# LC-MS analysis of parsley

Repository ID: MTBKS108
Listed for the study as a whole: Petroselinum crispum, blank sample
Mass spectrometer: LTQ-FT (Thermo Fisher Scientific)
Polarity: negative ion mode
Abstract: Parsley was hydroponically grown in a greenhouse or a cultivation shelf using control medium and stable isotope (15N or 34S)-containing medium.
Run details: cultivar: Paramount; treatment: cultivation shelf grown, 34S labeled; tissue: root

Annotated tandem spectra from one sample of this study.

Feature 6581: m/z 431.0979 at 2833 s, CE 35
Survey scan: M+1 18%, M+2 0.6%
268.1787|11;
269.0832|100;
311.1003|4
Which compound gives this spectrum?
The ion is C21H19O10-. Estimated probability 0.92.
Peak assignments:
269.0832 = C16H13O4- (C5H6O6 lost)

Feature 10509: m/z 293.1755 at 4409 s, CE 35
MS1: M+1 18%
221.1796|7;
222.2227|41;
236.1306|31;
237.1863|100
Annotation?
The ion is C17H25O4-. Estimated probability 1.00.
Peak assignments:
237.1863 = C15H25O2- (C2O2 lost)

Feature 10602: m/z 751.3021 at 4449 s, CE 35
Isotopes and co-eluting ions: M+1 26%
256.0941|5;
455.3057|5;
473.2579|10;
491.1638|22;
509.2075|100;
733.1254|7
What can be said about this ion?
Ion C36H41F2N8O8-; neutral C36H42F2N8O8, RDBE 19; structure open.

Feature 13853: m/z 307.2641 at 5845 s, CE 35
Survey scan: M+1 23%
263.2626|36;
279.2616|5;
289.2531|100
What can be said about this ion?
Ion C20H35O2-, likely [M-H]- of C20H36O2; structure open. Class: Fatty Acyls. Estimated probability 0.95.
Peak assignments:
289.2531 = C20H33O- (H2O lost)

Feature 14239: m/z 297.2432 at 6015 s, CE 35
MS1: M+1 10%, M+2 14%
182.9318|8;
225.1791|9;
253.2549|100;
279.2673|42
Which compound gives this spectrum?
The ion is C18H33O3-. Estimated probability 0.99.
Peak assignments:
253.2549 = C17H33O- (CO2 lost)
